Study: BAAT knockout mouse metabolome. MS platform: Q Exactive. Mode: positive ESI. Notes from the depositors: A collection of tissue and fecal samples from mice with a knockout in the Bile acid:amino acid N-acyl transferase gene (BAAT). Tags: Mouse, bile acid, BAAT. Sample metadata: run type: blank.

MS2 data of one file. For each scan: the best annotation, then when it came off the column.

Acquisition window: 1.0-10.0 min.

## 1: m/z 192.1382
119.049:100[C8H7O+ (C4H11N lost)] 192.138:58[C12H18NO+ precursor] 128.019:12 109.065:9[C7H9O+ (C5H9N lost)] 146.097:7[C10H12N+ (C2H6O lost)] 72.044:6[C3H6NO+] 100.076:5[C5H10NO+ (C7H8 lost)] 123.964:3 91.064:3 99.996:3
Annotation: Composition C12H18NO+; not identified further. Class: Benzene and substituted derivatives. Confidence 1.00. tR 456 s.

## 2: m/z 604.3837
177.127:100[C12H17O+] 263.164:45[C16H23O3+] 207.101:32[C12H15O3+] 121.065:31[C8H9O+] 87.044:29[C4H7O2+] 163.075:20[C10H11O2+] 161.096:11[C11H13O+] 219.137:7[C14H19O2+] 91.061:4 493.783:2
Annotation: [M+NH4]+ of C34H50O8: Cc1cc(CCC(=O)OCCOCCOCCOC(=O)CCc2cc(C)c(O)c(C(C)(C)C)c2)cc(C(C)(C)C)c1O, or an isomer much like it. Class: Benzene and substituted derivatives. Confidence 0.93. tR 481 s.
Candidates for C34H50O8 [M+NH4]+, with the chance of each: 0.42 Cc1cc(CCC(=O)OCCOCCOCCOC(=O)CCc2cc(C)c(O)c(C(C)(C)C)c2)cc(C(C)(C)C)c1O; 0.58 something else

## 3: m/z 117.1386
100.112:100[C6H14N+ (NH3 lost)] 72.081:45[C4H10N+ (C2H7N lost)] 55.054:13[C4H7+ (C2H10N2 lost)] 117.139:6[C6H17N2+ precursor] 72.044:3 58.065:3 100.076:2 111.962:2 84.093:1 91.066:1
Annotation: C6H17N2+; most likely C6H16N2 as [M+H]+. No structure assigned. Class: Organonitrogen compounds. Confidence 0.99. tR 500 s.

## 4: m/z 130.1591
130.159:100[C8H20N+ precursor] 88.112:15[C5H14N+ (C3H6 lost)] 57.070:10[C4H9+ (C4H11N lost)] 74.096:8[C4H12N+ (C4H8 lost)] 84.081:4 87.004:2 74.093:1 74.024:1 70.957:1 70.065:1
Annotation: Composition C8H20N+; not identified further. Class: Organonitrogen compounds. Confidence 1.00. tR 517 s.

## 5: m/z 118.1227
118.123:100[C6H16NO+ precursor] 100.112:45[C6H14N+ (H2O lost)] 72.081:39[C4H10N+ (C2H6O lost)] 101.115:20 86.035:15 58.065:14[C3H8N+ (C3H8O lost)] 59.073:9 74.096:8[C4H12N+ (C2H4O lost)] 91.068:4 101.109:4
Annotation: C6H16NO+; most likely C6H15NO as [M+H]+. No structure assigned. Confidence 0.96. tR 509 s.
Candidates for C6H15NO [M+H]+, with the chance of each: 0.37 N,N-Diethylethanolamine, CCN(CC)CCO; 0.07 3-(ethylamino)butan-2-ol, CCNC(C)C(C)O; 0.56 something else

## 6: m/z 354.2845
103.075:100[C5H11O2+] 59.049:44[C3H7O+] 87.044:12[C4H7O2+] 101.096:6[C6H13O+] 119.070:5[C5H11O3+] 175.133:4[C9H19O3+] 57.070:3 89.060:3 163.132:3 55.054:3
Annotation: C17H40NO6+; most likely C17H36O6 as [M+NH4]+. No structure assigned. Class: Organooxygen compounds. Confidence 0.95. tR 445 s.
Candidates for C17H36O6 [M+NH4]+, with the chance of each: 0.42 CCCCOCCOCCOCOCCOCCOCCCC; 0.58 something else

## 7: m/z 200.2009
200.201:100[C12H26NO+ precursor] 130.159:23[C8H20N+ (C4H6O lost)] 144.138:15[C8H18NO+ (C4H8 lost)] 88.076:13[C4H10NO+] 57.070:6[C4H9+] 71.049:5[C4H7O+] 74.096:5[C4H12N+] 70.065:4[C4H8N+]
Annotation: C12H26NO+; most likely C12H25NO as [M+H]+. No structure assigned. Confidence 0.99. tR 442 s.
Candidates for C12H25NO [M+H]+, with the chance of each: 0.47 N,N-dibutylbutanamide, CCCCN(CCCC)C(=O)CCC; 0.53 something else

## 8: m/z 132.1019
86.096:100[C5H12N+ (CH2O2 lost)] 97.009:17 88.004:12 98.007:9 89.002:5 115.964:4 69.070:4 132.102:3[C6H14NO2+ precursor] 117.959:3 116.972:2
Annotation: C6H14NO2+; most likely C6H13NO2 as [M+H]+. No structure assigned. Class: Carboxylic acids and derivatives. Confidence 1.00. tR 415 s.
Candidates for C6H13NO2 [M+H]+, with the chance of each: 0.13 Leucine, CC(C)CC(N)C(=O)O; 0.06 Isoleucine, CCC(C)C(N)C(=O)O; 0.04 Norleucine, CCCCC(N)C(=O)O; 0.77 something else

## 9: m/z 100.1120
100.112:100[C6H14N+ precursor] 83.085:59[C6H11+ (NH3 lost)] 55.054:53[C4H7+ (C2H7N lost)] 72.081:24[C4H10N+ (C2H4 lost)] 58.065:5[C3H8N+ (C3H6 lost)] 58.053:2 58.029:2 53.039:2 57.070:2 85.088:1
Annotation: Composition C6H14N+; not identified further. Class: Organonitrogen compounds. Possibly formed in the source. Confidence 1.00. tR 550 s.

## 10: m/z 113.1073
69.045:100[C3H5N2+ (C3H8 lost)] 96.081:72[C6H10N+ (NH3 lost)] 70.065:35[C4H8N+ (C2H5N lost)] 81.045:26 113.107:25[C6H13N2+ precursor] 54.034:7[C3H4N+ (C3H9N lost)] 72.081:2 53.039:2 68.050:2 56.050:2
Annotation: C6H13N2+; most likely C6H12N2 as [M+H]+. No structure assigned. Confidence 0.98. tR 533 s.
Candidates for C6H12N2 [M+H]+, with the chance of each: 0.06 2,4,5-trimethyl-2,3-dihydro-1H-imidazole, CC1=C(C)NC(C)N1; 0.06 5,6-dimethyl-1,2,3,6-tetrahydropyrazine, CC1=NCCNC1C; 0.88 something else

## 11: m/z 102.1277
102.128:100[C6H16N+ precursor] 58.065:13[C3H8N+ (C3H8 lost)] 74.096:13[C4H12N+ (C2H4 lost)] 57.070:5[C4H9+ (C2H7N lost)] 60.081:3[C3H10N+ (C3H6 lost)] 72.081:2[C4H10N+ (C2H6 lost)] 84.081:1 60.045:1 53.002:1
Annotation: Composition C6H16N+; not identified further. Class: Organonitrogen compounds. Confidence 1.00. tR 553 s.

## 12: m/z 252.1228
196.060:100[C9H10NO4+ (C4H8 lost)] 252.122:56[C13H18NO4+ precursor] 224.091:32[C11H14NO4+ (C2H4 lost)] 178.050:12[C9H8NO3+ (C4H10O lost)] 59.049:12[C3H7O+] 150.055:7[C8H8NO2+] 101.060:6[C5H9O2+] 65.935:5 72.095:5
Annotation: Composition C13H18NO4+; not identified further. Class: Pyridines and derivatives. Confidence 0.99. tR 418 s.

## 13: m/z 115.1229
72.081:100[C4H10N+ (C2H5N lost)] 74.096:32[C4H12N+ (C2H3N lost)] 55.054:20[C4H7+ (C2H8N2 lost)] 115.123:8[C6H15N2+ precursor] 98.096:7[C6H12N+ (NH3 lost)] 70.065:7[C4H8N+ (C2H7N lost)] 58.065:5[C3H8N+ (C3H7N lost)] 67.029:3 74.060:2 57.070:2
Annotation: Composition C6H15N2+; not identified further. Confidence 1.00. tR 543 s.

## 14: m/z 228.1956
95.085:100[C7H11+] 81.070:47[C6H9+] 67.054:47[C5H7+] 109.101:47[C8H13+] 175.148:45[C13H19+ (2 H2O + NH3 lost)] 83.085:32[C6H11+] 55.054:31[C4H7+] 119.975:29 193.159:24[C13H21O+ (H2O + NH3 lost)] 118.967:23
Annotation: Composition C13H26NO2+; not identified further. Confidence 0.99. tR 397 s.

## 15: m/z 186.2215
186.222:100[C12H28N+ precursor] 130.159:20[C8H20N+ (C4H8 lost)] 57.070:10[C4H9+] 121.966:8 74.096:6[C4H12N+] 62.929:2 144.982:2 128.143:2[C8H18N+ (C4H10 lost)] 119.975:1 118.967:1
Annotation: Composition C12H28N+; not identified further. Class: Organonitrogen compounds. Confidence 1.00. tR 554 s.

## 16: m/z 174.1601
129.102:100[C6H13N2O+ (C2H7N lost)] 86.096:12[C5H12N+ (C3H8N2O lost)] 103.123:10[C5H15N2+ (C3H5NO lost)] 174.160:8[C8H20N3O+ precursor] 58.065:6[C3H8N+] 151.941:4 91.068:3 84.081:2 92.903:2 74.933:2
Annotation: Composition C8H20N3O+; not identified further. Confidence 1.00. tR 467 s.
Candidates for C8H19N3O [M+H]+, with the chance of each: 0.20 1-[3-(dimethylamino)propyl]-3-ethylurea, CCNC(=O)NCCCN(C)C; 0.80 something else

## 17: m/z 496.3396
104.107:100[C5H14NO+] 184.073:87[C5H15NO4P+] 86.096:52[C5H12N+] 496.337:29[C24H51NO7P+ precursor] 125.000:28[C2H6O4P+] 60.081:15[C3H10N+] 266.236:6 71.073:5 369.807:5 371.459:5
Annotation: Lipid: LPC 16:0 (C24H50NO7P, [M+H]+). tR 477 s.

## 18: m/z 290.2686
290.269:100[C16H36NO3+ precursor] 242.247:41[C15H32NO+ (CH4O2 lost)] 88.076:33[C4H10NO+] 56.050:11[C3H6N+] 74.060:9[C3H8NO+] 57.070:9[C4H9+] 58.065:7[C3H8N+] 122.081:6[C4H12NO3+] 118.086:5[C5H12NO2+] 71.085:4[C5H11+]
Annotation: Composition C16H36NO3+; not identified further. Class: Organonitrogen compounds. Confidence 0.99. tR 402 s.
